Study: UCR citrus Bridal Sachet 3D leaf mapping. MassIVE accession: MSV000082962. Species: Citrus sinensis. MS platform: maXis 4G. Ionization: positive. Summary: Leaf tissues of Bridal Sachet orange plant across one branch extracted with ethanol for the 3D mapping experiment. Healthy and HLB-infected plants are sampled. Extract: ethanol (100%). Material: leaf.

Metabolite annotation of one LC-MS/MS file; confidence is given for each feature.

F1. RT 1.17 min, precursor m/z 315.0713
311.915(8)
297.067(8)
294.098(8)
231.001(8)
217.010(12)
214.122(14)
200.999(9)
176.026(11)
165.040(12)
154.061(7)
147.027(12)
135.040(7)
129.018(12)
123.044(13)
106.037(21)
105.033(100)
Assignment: The ion is C13H15O9+. This ion alone may not settle the call.

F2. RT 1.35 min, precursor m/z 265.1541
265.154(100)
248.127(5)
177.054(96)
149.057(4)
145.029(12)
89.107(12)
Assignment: Main product ions: 177.054 C10H9O3+, 145.029 C9H5O2+. Best structure, with high confidence: Feruloylputrescine, COc1cc(C=CC(=O)NCCCCN)ccc1O (C14H20N2O3, [M+H]+). Class: Cinnamic acids and derivatives.
Structure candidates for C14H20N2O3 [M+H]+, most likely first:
Feruloylputrescine, COc1cc(C=CC(=O)NCCCCN)ccc1O 0.98
none of these 0.02

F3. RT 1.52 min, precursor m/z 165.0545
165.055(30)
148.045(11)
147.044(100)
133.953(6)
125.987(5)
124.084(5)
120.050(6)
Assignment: The ion is C9H9O3+. Class: Cinnamic acids and derivatives.

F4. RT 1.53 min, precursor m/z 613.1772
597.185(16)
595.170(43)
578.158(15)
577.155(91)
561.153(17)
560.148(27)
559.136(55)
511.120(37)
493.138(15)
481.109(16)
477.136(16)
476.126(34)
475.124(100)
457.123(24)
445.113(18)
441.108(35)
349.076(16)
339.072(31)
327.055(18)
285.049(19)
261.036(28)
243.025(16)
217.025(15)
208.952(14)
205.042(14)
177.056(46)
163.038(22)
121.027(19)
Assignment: Peaks explained: 577.155 C27H29O14+, 511.120 C26H23O11+, 261.036 C13H9O6+. C27H33O16+; most likely C27H32O16 as [M+H]+. No structure assigned.
Structure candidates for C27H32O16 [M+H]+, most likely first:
O=C(CC(=O)c1c(O)c(C2OC(CO)C(O)C(O)C2O)c(O)c(C2OC(CO)C(O)C(O)C2O)c1O)c1ccc(O)cc1 0.22
Hydroxysafflor Yellow A, O=C1C(=C(O)C=Cc2ccc(O)cc2)C(O)=C(C2OC(CO)C(O)C(O)C2O)C(=O)C1(O)C1OC(CO)C(O)C(O)C1O 0.11
O=C1CC(O)(c2ccc(O)cc2)Oc2c1c(O)c(C1OC(CO)C(O)C(O)C1O)c(O)c2C1OC(CO)C(O)C(O)C1O 0.10
O=C1CC(c2ccc(O)c(O)c2)Oc2c1c(O)c(C1OC(CO)C(O)C(O)C1O)c(O)c2C1OC(CO)C(O)C(O)C1O (in silico) 0.07
none of these 0.50

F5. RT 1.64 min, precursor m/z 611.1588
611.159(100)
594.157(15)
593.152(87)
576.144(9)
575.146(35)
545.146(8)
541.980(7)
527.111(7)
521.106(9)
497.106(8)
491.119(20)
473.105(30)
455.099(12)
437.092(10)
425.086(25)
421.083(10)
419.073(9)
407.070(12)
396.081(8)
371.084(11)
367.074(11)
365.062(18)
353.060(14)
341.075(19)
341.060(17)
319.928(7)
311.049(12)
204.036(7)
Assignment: Peaks explained: 593.152 C27H29O15+, 491.119 C23H23O12+, 473.105 C23H21O11+, 455.099 C16H23O15+. The ion is C27H31O16+.

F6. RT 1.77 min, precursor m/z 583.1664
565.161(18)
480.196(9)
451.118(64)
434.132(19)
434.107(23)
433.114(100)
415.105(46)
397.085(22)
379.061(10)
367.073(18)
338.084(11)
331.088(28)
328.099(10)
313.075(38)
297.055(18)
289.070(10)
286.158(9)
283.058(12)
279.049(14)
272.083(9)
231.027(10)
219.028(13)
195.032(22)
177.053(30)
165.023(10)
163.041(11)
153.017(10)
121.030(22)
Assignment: Assigned ions: 451.118 C21H23O11+, 367.073 C9H19O15+, 331.088 C10H19O12+, 313.075 C10H17O11+, 279.049 C13H11O7+, 177.053 C10H9O3+. C26H31O15+; most likely C26H30O15 as [M+H]+. No structure assigned.

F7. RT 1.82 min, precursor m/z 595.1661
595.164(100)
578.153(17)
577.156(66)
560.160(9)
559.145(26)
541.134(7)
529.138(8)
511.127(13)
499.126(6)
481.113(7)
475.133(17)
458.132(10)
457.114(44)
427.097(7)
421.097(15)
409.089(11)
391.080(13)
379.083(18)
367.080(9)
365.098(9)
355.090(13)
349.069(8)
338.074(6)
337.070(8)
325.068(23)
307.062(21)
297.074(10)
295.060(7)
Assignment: Peaks explained: 577.156 C27H29O14+, 559.145 C27H27O13+, 421.097 C16H21O13+, 379.083 C14H19O12+, 325.068 C18H13O6+, 297.074 C17H13O5+. The ion is C27H31O15+. Class: Flavonoids.

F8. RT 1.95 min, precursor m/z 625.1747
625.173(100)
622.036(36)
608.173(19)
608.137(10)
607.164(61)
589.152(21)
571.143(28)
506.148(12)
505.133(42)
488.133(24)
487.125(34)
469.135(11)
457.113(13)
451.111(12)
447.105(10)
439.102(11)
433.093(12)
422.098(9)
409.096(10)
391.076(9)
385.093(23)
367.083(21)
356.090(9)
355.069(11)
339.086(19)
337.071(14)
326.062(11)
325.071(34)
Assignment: Fragments: 607.164 C28H31O15+, 589.152 C28H29O14+, 571.143 C28H27O13+, 505.133 C24H25O12+, 367.083 C13H19O12+, 325.071 C18H13O6+. The ion is C28H33O16+.

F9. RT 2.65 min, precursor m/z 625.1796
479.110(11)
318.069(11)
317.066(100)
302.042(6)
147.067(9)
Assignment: Level 3: C28H32O16 | [M+H]+ | isorhamnetin-3-O-rutinoside or isomer | COc1cc(-c2oc3cc(O)cc(O)c3c(=O)c2OC2OC(COC3OC(C)C(O)C(O)C3O)C(O)C(O)C2O)ccc1O Ambiguous: Isorhamnetin 3-O-neohesperidoside (COc1cc(-c2oc3cc(O)cc(O)c3c(=O)c2OC2OC(CO)C(O)C(O)C2OC2OC(C)C(O)C(O)C2O)ccc1O) fits too.

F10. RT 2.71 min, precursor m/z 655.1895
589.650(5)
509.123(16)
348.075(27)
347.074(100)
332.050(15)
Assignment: Fragment formulas: 509.123 C23H25O13+, 347.074 C17H15O8+. The ion is C29H35O17+.

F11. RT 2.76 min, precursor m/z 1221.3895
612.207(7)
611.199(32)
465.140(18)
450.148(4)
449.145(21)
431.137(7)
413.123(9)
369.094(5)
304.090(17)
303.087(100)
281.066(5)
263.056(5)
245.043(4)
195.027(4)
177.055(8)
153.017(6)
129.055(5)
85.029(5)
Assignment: Assigned ions: 431.137 C15H27O14+, 413.123 C22H21O8+, 369.094 C20H17O7+, 303.087 C16H15O6+, 177.055 C10H9O3+, 153.017 C7H5O4+. The ion is C56H69O30+.
Structure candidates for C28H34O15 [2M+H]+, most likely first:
Hesperidin, COc1ccc(C2CC(=O)c3c(O)cc(OC4OC(COC5OC(C)C(O)C(O)C5O)C(O)C(O)C4O)cc3O2)cc1O 0.30
Neohesperidin, COc1ccc(C2CC(=O)c3c(O)cc(OC4OC(CO)C(O)C(O)C4OC4OC(C)C(O)C(O)C4O)cc3O2)cc1O 0.15
Clematin, COc1cc(C2CC(=O)c3c(O)cc(OC4OC(COC5OC(C)C(O)C(O)C5O)C(O)C(O)C4O)cc3O2)ccc1O 0.04
none of these 0.51

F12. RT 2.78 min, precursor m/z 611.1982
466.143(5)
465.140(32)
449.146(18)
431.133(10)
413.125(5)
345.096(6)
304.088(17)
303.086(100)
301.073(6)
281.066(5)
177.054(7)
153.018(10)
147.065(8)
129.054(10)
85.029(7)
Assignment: The precursor loses C6H10O4 (an anhydro-deoxyhexose) to 465.140, C6H12O6 (a hexose) to 431.133. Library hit: Hesperidin; C28H34O15; [M+H]+; COc1ccc(C2CC(=O)c3c(O)cc(OC4OC(COC5OC(C)C(O)C(O)C5O)C(O)C(O)C4O)cc3O2)cc1O. Regioisomers cannot be ruled out by MS2.

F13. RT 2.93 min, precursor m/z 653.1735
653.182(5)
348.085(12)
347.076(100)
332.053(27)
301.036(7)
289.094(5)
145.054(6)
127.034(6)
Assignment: Peaks explained: 347.076 C17H15O8+, 301.036 C15H9O7+. The ion is C29H33O17+.

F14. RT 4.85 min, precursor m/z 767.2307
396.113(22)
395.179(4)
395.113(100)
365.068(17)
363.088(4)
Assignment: The ion is C40H40NaO14+.

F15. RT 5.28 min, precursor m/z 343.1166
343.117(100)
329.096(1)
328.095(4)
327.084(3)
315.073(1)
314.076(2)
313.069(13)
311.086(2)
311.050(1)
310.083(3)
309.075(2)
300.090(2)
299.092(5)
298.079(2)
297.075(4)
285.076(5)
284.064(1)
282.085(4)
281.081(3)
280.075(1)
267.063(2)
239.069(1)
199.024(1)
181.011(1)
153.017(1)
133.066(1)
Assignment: Assigned ions: 327.084 C18H15O6+, 313.069 C17H13O6+, 299.092 C17H15O5+, 297.075 C17H13O5+, 285.076 C16H13O5+, 281.081 C17H13O4+. Putatively Scutellarein tetramethyl ether (C19H18O6, [M+H]+): COc1ccc(-c2cc(=O)c3c(OC)c(OC)c(OC)cc3o2)cc1

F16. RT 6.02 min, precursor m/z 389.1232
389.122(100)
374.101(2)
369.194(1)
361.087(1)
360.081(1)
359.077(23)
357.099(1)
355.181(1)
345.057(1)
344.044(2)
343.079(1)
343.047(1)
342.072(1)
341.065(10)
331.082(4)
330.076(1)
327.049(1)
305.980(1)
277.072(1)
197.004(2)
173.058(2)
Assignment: Fragments: 359.077 C18H15O8+, 343.079 C18H15O7+, 341.065 C18H13O7+, 331.082 C17H15O7+. Level 3: C20H20O8 | [M+H]+ | 5-Demethylnobiletin or isomer | COc1ccc(-c2cc(=O)c3c(O)c(OC)c(OC)c(OC)c3o2)cc1OC Ambiguous: 3'-Demethylnobiletin (COc1ccc(-c2cc(=O)c3c(OC)c(OC)c(OC)c(OC)c3o2)cc1O) fits too.

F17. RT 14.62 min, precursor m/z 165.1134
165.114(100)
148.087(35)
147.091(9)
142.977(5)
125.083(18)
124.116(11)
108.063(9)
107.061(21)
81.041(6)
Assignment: C8H13N4+; most likely C8H12N4 as [M+H]+. No structure assigned.
Structure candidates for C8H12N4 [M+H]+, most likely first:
N'-(4-hydrazinylphenyl)ethanimidamide, CC(N)=Nc1ccc(NN)cc1 0.13
2-[4-(2-aminopropyl)imidazol-1-yl]acetonitrile, CC(N)Cc1cn(CC#N)cn1 0.03
none of these 0.84
